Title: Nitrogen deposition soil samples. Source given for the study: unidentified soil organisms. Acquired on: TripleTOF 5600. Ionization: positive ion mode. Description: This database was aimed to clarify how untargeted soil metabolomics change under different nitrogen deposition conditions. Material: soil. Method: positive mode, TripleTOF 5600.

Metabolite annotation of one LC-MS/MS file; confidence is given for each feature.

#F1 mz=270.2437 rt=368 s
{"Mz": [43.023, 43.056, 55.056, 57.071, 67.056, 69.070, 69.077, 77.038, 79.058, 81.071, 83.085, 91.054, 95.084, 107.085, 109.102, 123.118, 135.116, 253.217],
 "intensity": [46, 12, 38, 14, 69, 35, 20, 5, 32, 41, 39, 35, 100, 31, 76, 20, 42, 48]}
Composition C16H32NO2+; not identified further. Confidence 0.99.
Annotated peaks: 43.056 C3H7+; 69.070 C5H9+; 77.038 C6H5+ loss of C10H27NO2; 81.071 C6H9+ loss of C10H23NO2; 83.085 C6H11+ loss of C10H21NO2; 91.054 C7H7+ loss of C9H25NO2; 95.084 C7H11+ loss of C9H21NO2; 107.085 C8H11+ loss of C8H21NO2; 109.102 C8H13+ loss of C8H19NO2; 123.118 C9H15+ loss of C7H17NO2; 135.116 C10H15+ loss of C6H17NO2; 253.217 C16H29O2+ loss of NH3

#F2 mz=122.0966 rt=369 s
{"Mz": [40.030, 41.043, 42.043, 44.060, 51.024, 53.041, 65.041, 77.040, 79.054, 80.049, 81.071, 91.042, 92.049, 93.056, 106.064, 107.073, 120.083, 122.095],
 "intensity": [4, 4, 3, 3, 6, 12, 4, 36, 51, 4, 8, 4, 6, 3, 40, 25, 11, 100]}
Ion C8H12N+, likely [M+H]+ of C8H11N; structure open. Class: Pyridines and derivatives. Confidence 0.98.
Annotated peaks: 51.024 C4H3+ loss of C4H9N; 77.040 C6H5+ loss of C2H7N; 79.054 C6H7+ loss of C2H5N; 80.049 C5H6N+ loss of C3H6; 81.071 C6H9+ loss of C2H3N; 92.049 C6H6N+ loss of C2H6; 106.064 C7H8N+ loss of CH4; 122.095 precursor
Ranked candidates for C8H11N [M+H]+: 2,4,6-Trimethylpyridine, Cc1cc(C)nc(C)c1 (0.28); 2,3,6-trimethylpyridine, Cc1ccc(C)c(C)n1 (0.06); 2,3,5-Trimethylpyridine, Cc1cnc(C)c(C)c1 (0.04); none of these (0.62)

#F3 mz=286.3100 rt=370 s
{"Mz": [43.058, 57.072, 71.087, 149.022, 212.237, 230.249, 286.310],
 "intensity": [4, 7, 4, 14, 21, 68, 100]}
Ion C18H40NO+, likely [M+H]+ of C18H39NO; structure open. Confidence 0.92.
Annotated peaks: 212.237 C14H30N+ loss of C4H10O; 230.249 C14H32NO+ loss of C4H8; 286.310 precursor

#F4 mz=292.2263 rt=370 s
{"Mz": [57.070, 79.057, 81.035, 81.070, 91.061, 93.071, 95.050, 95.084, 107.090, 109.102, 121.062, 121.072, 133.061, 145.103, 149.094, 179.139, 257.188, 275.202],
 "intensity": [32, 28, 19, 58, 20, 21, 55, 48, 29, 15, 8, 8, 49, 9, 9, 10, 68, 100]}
Composition C18H30NO2+; not identified further. Confidence 0.97.
Annotated peaks: 57.070 C4H9+; 81.070 C6H9+; 93.071 C7H9+ loss of C11H21NO2; 95.050 C6H7O+ loss of C12H23NO; 109.102 C8H13+ loss of C10H17NO2; 257.188 C18H25O+ loss of H2O + NH3; 275.202 C18H27O2+ loss of NH3
Ranked candidates for C18H26O2 [M+NH4]+: Nandrolone, CC12CCC3C4CCC(=O)C=C4CCC3C1CCC2O (0.19); CC12CCC3C(CCC45CC4CCC35O)C1CCC2=O (0.11); (5alpha)-Estrane-3,17-dione, CC12CCC3C4CCC(=O)CC4CCC3C1CCC2=O (0.08); none of these (0.62)

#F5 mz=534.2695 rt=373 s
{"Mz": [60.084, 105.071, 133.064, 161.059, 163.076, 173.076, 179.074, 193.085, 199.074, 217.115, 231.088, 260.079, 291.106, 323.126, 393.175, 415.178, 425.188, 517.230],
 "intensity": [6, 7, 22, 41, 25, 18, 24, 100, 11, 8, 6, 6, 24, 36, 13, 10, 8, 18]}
Composition C28H40NO9+; not identified further. Class: Phenols. Confidence 1.00.
Annotated peaks: 105.071 C8H9+; 133.064 C9H9O+; 161.059 C10H9O2+; 163.076 C10H11O2+; 193.085 C11H13O3+; 199.074 C13H11O2+; 291.106 C12H19O8+

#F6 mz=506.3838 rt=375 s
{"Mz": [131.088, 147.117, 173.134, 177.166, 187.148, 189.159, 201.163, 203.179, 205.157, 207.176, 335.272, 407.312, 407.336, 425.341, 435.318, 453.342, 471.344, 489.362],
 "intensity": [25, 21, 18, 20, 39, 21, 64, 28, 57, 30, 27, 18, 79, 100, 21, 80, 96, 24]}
Composition C30H52NO5+; not identified further. Class: Prenol lipids. Confidence 1.00.
Annotated peaks: 147.117 C11H15+; 187.148 C14H19+; 201.163 C15H21+; 203.179 C15H23+; 205.157 C14H21O+; 207.176 C14H23O+; 407.312 C25H43O4+ loss of C5H9NO; 425.341 C29H45O2+ loss of CH7NO3; 471.344 C30H47O4+ loss of H2O + NH3

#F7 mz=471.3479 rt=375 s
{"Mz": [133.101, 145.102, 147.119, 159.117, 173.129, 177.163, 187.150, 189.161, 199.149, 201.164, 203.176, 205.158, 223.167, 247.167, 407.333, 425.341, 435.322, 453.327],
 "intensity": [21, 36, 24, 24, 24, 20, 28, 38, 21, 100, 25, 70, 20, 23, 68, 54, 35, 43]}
Composition C30H47O4+; not identified further. Class: Prenol lipids. Confidence 1.00. May be an in-source fragment of F6.
Annotated peaks: 133.101 C10H13+; 145.102 C11H13+; 159.117 C12H15+; 177.163 C13H21+; 199.149 C15H19+; 201.164 C15H21+; 205.158 C14H21O+; 247.167 C16H23O2+; 407.333 C29H43O+ loss of CH2O2 + H2O; 425.341 C29H45O2+ loss of CH2O2; 435.322 C30H43O2+ loss of 2 H2O

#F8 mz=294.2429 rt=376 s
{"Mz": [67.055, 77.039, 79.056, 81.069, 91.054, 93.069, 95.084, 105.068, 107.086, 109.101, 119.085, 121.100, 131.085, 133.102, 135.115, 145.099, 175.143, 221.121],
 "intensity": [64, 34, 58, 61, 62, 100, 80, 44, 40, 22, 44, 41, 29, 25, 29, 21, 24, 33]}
Composition C18H32NO2+; not identified further. Confidence 0.99.
Annotated peaks: 67.055 C5H7+; 77.039 C6H5+; 81.069 C6H9+; 91.054 C7H7+; 93.069 C7H9+; 95.084 C7H11+ loss of C11H21NO2; 107.086 C8H11+ loss of C10H21NO2; 109.101 C8H13+ loss of C10H19NO2; 119.085 C9H11+ loss of C9H21NO2; 121.100 C9H13+ loss of C9H19NO2; 131.085 C10H11+ loss of C8H21NO2; 133.102 C10H13+ loss of C8H19NO2

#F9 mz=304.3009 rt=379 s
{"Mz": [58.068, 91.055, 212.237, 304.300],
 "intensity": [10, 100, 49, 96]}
[M]+ of C21H38N: Benzododecinium, CCCCCCCCCCCC[N+](C)(C)Cc1ccccc1, or an isomer much like it. Class: Benzene and substituted derivatives. Confidence 0.96.
Annotated peaks: 91.055 C7H7+; 212.237 C14H30N+ loss of C7H8; 304.300 precursor
Ranked candidates for C21H38N [M]+: Benzododecinium, CCCCCCCCCCCC[N+](C)(C)Cc1ccccc1 (0.48); none of these (0.52)

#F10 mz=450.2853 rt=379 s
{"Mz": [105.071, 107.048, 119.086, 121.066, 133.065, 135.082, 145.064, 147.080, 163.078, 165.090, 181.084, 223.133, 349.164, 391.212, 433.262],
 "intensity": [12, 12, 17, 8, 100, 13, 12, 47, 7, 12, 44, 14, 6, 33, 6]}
Ion C25H40NO6+, likely [M+NH4]+ of C25H36O6; structure open. Class: Benzene and substituted derivatives. Confidence 0.98.
Annotated peaks: 105.071 C8H9+; 107.048 C7H7O+; 119.086 C9H11+; 121.066 C8H9O+; 133.065 C9H9O+; 135.082 C9H11O+; 145.064 C10H9O+; 147.080 C10H11O+; 165.090 C10H13O2+; 181.084 C10H13O3+; 223.133 C13H19O3+; 349.164 C19H25O6+ loss of C6H15N; 391.212 C22H31O6+ loss of C3H9N

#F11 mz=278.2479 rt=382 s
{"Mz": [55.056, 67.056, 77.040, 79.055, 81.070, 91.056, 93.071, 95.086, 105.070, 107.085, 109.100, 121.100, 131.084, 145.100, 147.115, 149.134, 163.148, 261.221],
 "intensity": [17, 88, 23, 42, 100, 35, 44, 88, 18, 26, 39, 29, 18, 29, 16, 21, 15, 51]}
Composition C18H32NO+; not identified further. Confidence 0.98.
Annotated peaks: 77.040 C6H5+; 79.055 C6H7+ loss of C12H25NO; 81.070 C6H9+ loss of C12H23NO; 91.056 C7H7+ loss of C11H25NO; 93.071 C7H9+ loss of C11H23NO; 95.086 C7H11+ loss of C11H21NO; 105.070 C8H9+ loss of C10H23NO; 107.085 C8H11+ loss of C10H21NO; 109.100 C8H13+ loss of C10H19NO; 121.100 C9H13+ loss of C9H19NO; 131.084 C10H11+ loss of C8H21NO; 145.100 C11H13+ loss of C7H19NO; 147.115 C11H15+ loss of C7H17NO; 149.134 C11H17+ loss of C7H15NO; 163.148 C12H19+ loss of C6H13NO; 261.221 C18H29O+ loss of NH3

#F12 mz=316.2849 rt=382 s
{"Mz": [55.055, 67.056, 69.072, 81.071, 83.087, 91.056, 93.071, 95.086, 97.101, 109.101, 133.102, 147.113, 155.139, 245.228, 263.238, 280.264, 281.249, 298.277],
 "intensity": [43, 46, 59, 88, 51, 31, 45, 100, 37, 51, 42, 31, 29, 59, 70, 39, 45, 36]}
Composition C18H38NO3+; not identified further. Confidence 1.00.
Annotated peaks: 55.055 C4H7+; 81.071 C6H9+; 83.087 C6H11+; 93.071 C7H9+; 95.086 C7H11+; 97.101 C7H13+; 109.101 C8H13+; 133.102 C10H13+ loss of C8H25NO3; 245.228 C18H29+ loss of H9NO3; 263.238 C18H31O+ loss of 2 H2O + NH3; 280.264 C18H34NO+ loss of 2 H2O; 281.249 C18H33O2+ loss of H2O + NH3

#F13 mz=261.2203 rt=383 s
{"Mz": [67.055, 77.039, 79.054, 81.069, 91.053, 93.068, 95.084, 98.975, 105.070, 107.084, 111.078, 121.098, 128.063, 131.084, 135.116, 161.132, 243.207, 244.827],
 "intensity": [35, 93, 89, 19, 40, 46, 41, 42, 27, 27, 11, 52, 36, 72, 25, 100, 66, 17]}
Composition C18H29O+; not identified further. Confidence 0.99. May be an in-source fragment of F11.
Annotated peaks: 67.055 C5H7+ loss of C13H22O; 77.039 C6H5+ loss of C12H24O; 79.054 C6H7+ loss of C12H22O; 81.069 C6H9+ loss of C12H20O; 91.053 C7H7+ loss of C11H22O; 105.070 C8H9+ loss of C10H20O; 107.084 C8H11+ loss of C10H18O; 131.084 C10H11+ loss of C8H18O; 135.116 C10H15+ loss of C8H14O; 161.132 C12H17+ loss of C6H12O

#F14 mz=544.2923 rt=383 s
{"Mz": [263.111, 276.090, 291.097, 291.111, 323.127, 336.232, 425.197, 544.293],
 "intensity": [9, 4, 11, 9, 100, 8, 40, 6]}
Ion C30H42NO8+, likely [M+NH4]+ of C30H38O8; structure open. Confidence 0.98.
Annotated peaks: 263.111 C11H19O7+; 323.127 C20H19O4+; 336.232 C23H30NO+; 425.197 C25H29O6+ loss of C5H13NO2; 544.293 precursor
Ranked candidates for C30H38O8 [M+NH4]+: COc1cc(C2Oc3c(OC)cc(C=CCOC(=O)CC(C)C)cc3C2COC(=O)CC(C)C)ccc1O (0.44); none of these (0.56)

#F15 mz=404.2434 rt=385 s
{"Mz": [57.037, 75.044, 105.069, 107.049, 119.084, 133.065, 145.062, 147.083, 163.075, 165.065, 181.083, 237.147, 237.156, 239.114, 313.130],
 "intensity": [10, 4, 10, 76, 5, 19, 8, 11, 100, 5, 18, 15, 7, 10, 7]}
Composition C23H34NO5+; not identified further. Confidence 0.98.
Annotated peaks: 75.044 C3H7O2+; 105.069 C8H9+; 107.049 C7H7O+; 119.084 C9H11+; 133.065 C9H9O+; 163.075 C10H11O2+; 237.147 C14H21O3+ loss of C9H13NO2

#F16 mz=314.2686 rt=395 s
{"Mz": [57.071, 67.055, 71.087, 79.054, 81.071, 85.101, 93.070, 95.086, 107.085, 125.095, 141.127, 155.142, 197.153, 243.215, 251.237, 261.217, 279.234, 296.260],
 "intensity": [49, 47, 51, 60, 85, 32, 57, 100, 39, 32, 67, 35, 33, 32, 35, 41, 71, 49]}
Composition C18H36NO3+; not identified further. Confidence 1.00.
Annotated peaks: 57.071 C4H9+; 67.055 C5H7+; 79.054 C6H7+; 81.071 C6H9+; 85.101 C6H13+; 93.070 C7H9+; 95.086 C7H11+; 107.085 C8H11+; 125.095 C8H13O+ loss of C10H23NO2; 141.127 C9H17O+ loss of C9H19NO2; 155.142 C10H19O+ loss of C8H17NO2; 197.153 C12H21O2+ loss of C6H15NO; 251.237 C17H31O+ loss of CH5NO2; 279.234 C18H31O2+ loss of H2O + NH3; 296.260 C18H34NO2+ loss of H2O

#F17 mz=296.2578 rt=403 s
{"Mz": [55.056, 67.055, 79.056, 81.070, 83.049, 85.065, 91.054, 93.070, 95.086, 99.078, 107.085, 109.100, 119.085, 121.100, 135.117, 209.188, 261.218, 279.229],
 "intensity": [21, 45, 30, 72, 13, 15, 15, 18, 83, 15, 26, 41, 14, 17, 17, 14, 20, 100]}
Composition C18H34NO2+; not identified further. Confidence 0.98.
Annotated peaks: 55.056 C4H7+; 67.055 C5H7+; 81.070 C6H9+; 83.049 C5H7O+; 85.065 C5H9O+; 91.054 C7H7+; 93.070 C7H9+; 95.086 C7H11+; 107.085 C8H11+ loss of C10H23NO2; 109.100 C8H13+ loss of C10H21NO2; 119.085 C9H11+ loss of C9H23NO2; 121.100 C9H13+ loss of C9H21NO2; 135.117 C10H15+ loss of C8H19NO2; 209.188 C14H25O+ loss of C4H9NO; 279.229 C18H31O2+ loss of NH3

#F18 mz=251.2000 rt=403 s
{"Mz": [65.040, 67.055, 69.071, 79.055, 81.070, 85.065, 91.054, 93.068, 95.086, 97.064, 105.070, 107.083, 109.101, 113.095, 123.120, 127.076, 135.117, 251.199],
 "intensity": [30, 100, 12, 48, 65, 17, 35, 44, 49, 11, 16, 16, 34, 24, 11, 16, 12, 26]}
Composition C16H27O2+; not identified further. Class: Fatty Acyls. Confidence 1.00.
Annotated peaks: 65.040 C5H5+ loss of C11H22O2; 67.055 C5H7+ loss of C11H20O2; 69.071 C5H9+ loss of C11H18O2; 79.055 C6H7+ loss of C10H20O2; 81.070 C6H9+ loss of C10H18O2; 85.065 C5H9O+ loss of C11H18O; 91.054 C7H7+ loss of C9H20O2; 93.068 C7H9+ loss of C9H18O2; 95.086 C7H11+ loss of C9H16O2; 97.064 C6H9O+ loss of C10H18O; 105.070 C8H9+ loss of C8H18O2; 109.101 C8H13+ loss of C8H14O2; 113.095 C7H13O+ loss of C9H14O; 127.076 C7H11O2+ loss of C9H16; 135.117 C10H15+ loss of C6H12O2; 251.199 precursor

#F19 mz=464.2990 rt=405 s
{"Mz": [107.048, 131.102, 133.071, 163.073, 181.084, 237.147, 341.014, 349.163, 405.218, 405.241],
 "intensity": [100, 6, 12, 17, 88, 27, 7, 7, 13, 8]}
Composition C26H42NO6+; not identified further. Confidence 0.99.
Annotated peaks: 107.048 C7H7O+; 181.084 C10H13O3+; 237.147 C14H21O3+; 349.163 C19H25O6+ loss of C7H17N

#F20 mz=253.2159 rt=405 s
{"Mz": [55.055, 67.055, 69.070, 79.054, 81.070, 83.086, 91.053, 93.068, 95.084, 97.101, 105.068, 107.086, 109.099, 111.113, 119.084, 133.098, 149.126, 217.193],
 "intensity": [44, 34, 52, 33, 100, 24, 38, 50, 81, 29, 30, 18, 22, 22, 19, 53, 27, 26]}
Composition C16H29O2+; not identified further. Confidence 1.00.
Annotated peaks: 55.055 C4H7+ loss of C12H22O2; 67.055 C5H7+ loss of C11H22O2; 69.070 C5H9+ loss of C11H20O2; 79.054 C6H7+ loss of C10H22O2; 81.070 C6H9+ loss of C10H20O2; 83.086 C6H11+ loss of C10H18O2; 91.053 C7H7+ loss of C9H22O2; 95.084 C7H11+ loss of C9H18O2; 97.101 C7H13+ loss of C9H16O2; 107.086 C8H11+ loss of C8H18O2; 119.084 C9H11+ loss of C7H18O2

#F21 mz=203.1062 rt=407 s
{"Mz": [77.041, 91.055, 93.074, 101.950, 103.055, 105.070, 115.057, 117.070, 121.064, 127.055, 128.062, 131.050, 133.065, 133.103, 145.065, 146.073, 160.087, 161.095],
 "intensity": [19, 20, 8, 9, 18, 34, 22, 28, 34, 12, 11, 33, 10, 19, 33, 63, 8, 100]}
Composition C13H15O2+; not identified further. Confidence 1.00.
Annotated peaks: 91.055 C7H7+ loss of C6H8O2; 103.055 C8H7+ loss of C5H8O2; 105.070 C8H9+ loss of C5H6O2; 117.070 C9H9+ loss of C4H6O2; 121.064 C8H9O+ loss of C5H6O; 127.055 C10H7+ loss of C3H8O2; 131.050 C9H7O+ loss of C4H8O; 133.065 C9H9O+ loss of C4H6O; 145.065 C10H9O+ loss of C3H6O; 161.095 C11H13O+ loss of C2H2O

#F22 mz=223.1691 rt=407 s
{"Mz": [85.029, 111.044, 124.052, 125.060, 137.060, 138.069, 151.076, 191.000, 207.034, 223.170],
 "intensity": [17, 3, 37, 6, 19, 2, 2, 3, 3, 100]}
Ion C14H23O2+, likely [M+H]+ of C14H22O2; structure open. Confidence 0.99.
Annotated peaks: 85.029 C4H5O2+ loss of C10H18; 111.044 C6H7O2+ loss of C8H16; 125.060 C7H9O2+ loss of C7H14; 137.060 C8H9O2+ loss of C6H14; 151.076 C9H11O2+ loss of C5H12; 223.170 precursor

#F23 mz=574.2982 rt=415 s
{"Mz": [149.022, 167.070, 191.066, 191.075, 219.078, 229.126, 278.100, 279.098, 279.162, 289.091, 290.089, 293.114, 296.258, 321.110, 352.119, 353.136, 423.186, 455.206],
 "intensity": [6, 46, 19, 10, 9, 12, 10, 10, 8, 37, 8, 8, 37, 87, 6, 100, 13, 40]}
Composition C31H44NO9+; not identified further. Class: 2-arylbenzofuran flavonoids. Confidence 0.98.
Annotated peaks: 149.022 C8H5O3+; 167.070 C9H11O3+; 219.078 C16H11O+; 289.091 C12H17O8+; 290.089 C11H16NO8+; 296.258 C18H34NO2+; 353.136 C21H21O5+; 455.206 C26H31O7+ loss of C5H13NO2

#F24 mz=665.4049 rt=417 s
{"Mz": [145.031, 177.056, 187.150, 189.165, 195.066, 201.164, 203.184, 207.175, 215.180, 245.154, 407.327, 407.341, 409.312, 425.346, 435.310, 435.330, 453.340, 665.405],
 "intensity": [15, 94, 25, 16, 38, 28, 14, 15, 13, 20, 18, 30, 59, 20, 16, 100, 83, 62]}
Ion C40H57O8+, likely [M+H]+ of C40H56O8; structure open. Class: Prenol lipids. Confidence 0.94.
Annotated peaks: 177.056 C10H9O3+; 189.165 C14H21+; 195.066 C10H11O4+; 201.164 C15H21+; 207.175 C14H23O+; 215.180 C16H23+; 245.154 C16H21O2+; 407.327 C29H43O+; 435.310 C26H43O5+; 435.330 C23H47O7+; 665.405 precursor
Ranked candidates for C40H56O8 [M+H]+: 3-O-trans-Feruloyleuscaphic acid, COc1cc(C=CC(=O)OC2C(O)CC3(C)C(CCC4(C)C3CC=C3C5C(C(=O)O)(CCC(C)C5(C)O)CCC34C)C2(C)C)ccc1O (0.08); COc1cc(C=CC(=O)OCC2(C)C(O)CCC3(C)C2CCC2(C)C3CC=C3C4C(C(=O)O)(CCC(C)C4(C)O)CCC32C)ccc1O (0.04); none of these (0.88)

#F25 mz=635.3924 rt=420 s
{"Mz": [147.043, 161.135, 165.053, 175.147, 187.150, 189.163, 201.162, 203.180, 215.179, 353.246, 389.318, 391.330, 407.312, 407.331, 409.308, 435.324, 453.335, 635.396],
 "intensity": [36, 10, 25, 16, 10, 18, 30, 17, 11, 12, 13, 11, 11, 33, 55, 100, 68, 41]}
Ion C39H55O7+, likely [M+H]+ of C39H54O7; structure open. Class: Prenol lipids. Confidence 0.91.
Annotated peaks: 147.043 C9H7O2+; 175.147 C13H19+; 189.163 C14H21+; 201.162 C15H21+; 203.180 C15H23+; 215.179 C16H23+; 353.246 C24H33O2+; 389.318 C29H41+; 407.312 C25H43O4+; 407.331 C29H43O+; 409.308 C28H41O2+; 435.324 C30H43O2+; 453.335 C30H45O3+ loss of C9H10O4; 635.396 precursor

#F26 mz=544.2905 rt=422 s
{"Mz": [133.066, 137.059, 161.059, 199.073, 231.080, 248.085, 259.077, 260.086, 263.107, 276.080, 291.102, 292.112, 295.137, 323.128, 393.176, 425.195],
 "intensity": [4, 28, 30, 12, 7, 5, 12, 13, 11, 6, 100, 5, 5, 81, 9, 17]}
Ion C30H42NO8+, likely [M+NH4]+ of C30H38O8; structure open. Class: 2-arylbenzofuran flavonoids. Confidence 0.99.
Annotated peaks: 133.066 C9H9O+; 137.059 C8H9O2+; 161.059 C10H9O2+; 199.073 C13H11O2+; 231.080 C17H11O+; 259.077 C18H11O2+; 263.107 C18H15O2+; 291.102 C19H15O3+; 292.112 C22H14N+; 295.137 C12H23O8+; 323.128 C20H19O4+; 425.195 C25H29O6+ loss of C5H13NO2
Ranked candidates for C30H38O8 [M+NH4]+: COc1cc(C2Oc3c(OC)cc(C=CCOC(=O)CC(C)C)cc3C2COC(=O)CC(C)C)ccc1O (0.49); none of these (0.51)

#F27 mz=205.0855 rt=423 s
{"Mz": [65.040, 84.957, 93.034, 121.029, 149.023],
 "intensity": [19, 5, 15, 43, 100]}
Composition C12H13O3+; not identified further. Class: Benzene and substituted derivatives. Confidence 1.00.
Annotated peaks: 65.040 C5H5+ loss of C7H8O3; 93.034 C6H5O+ loss of C6H8O2; 121.029 C7H5O2+ loss of C5H8O; 149.023 C8H5O3+ loss of C4H8

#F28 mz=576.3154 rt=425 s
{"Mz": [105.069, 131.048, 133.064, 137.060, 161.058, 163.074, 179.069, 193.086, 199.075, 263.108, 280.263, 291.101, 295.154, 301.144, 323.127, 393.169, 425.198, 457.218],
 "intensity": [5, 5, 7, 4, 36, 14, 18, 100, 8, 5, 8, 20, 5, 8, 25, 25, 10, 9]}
Ion C31H46NO9+, likely [M+NH4]+ of C31H42O9; structure open. Confidence 0.99.
Annotated peaks: 105.069 C8H9+; 131.048 C9H7O+; 133.064 C9H9O+; 137.060 C8H9O2+; 163.074 C10H11O2+; 179.069 C10H11O3+; 193.086 C11H13O3+; 199.075 C13H11O2+; 263.108 C18H15O2+; 280.263 C18H34NO+; 291.101 C19H15O3+; 295.154 C16H23O5+; 301.144 C18H21O4+; 457.218 C26H33O7+ loss of C5H13NO2
Ranked candidates for C31H42O9 [M+NH4]+: COc1cc(C(OC)C(COC(=O)CC(C)C)Oc2ccc(C=CCOC(=O)CC(C)C)cc2OC)ccc1O (0.13); none of these (0.87)

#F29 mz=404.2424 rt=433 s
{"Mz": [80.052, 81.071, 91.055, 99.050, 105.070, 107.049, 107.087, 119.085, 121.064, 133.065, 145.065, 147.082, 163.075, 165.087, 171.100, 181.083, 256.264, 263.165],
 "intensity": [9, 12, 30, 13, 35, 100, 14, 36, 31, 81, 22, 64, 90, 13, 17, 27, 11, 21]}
Composition C23H34NO5+; not identified further. Confidence 0.98.
Annotated peaks: 81.071 C6H9+; 91.055 C7H7+; 105.070 C8H9+; 107.049 C7H7O+; 107.087 C8H11+; 119.085 C9H11+; 121.064 C8H9O+; 133.065 C9H9O+; 145.065 C10H9O+; 163.075 C10H11O2+; 171.100 C9H15O3+; 263.165 C16H23O3+ loss of C7H11NO2
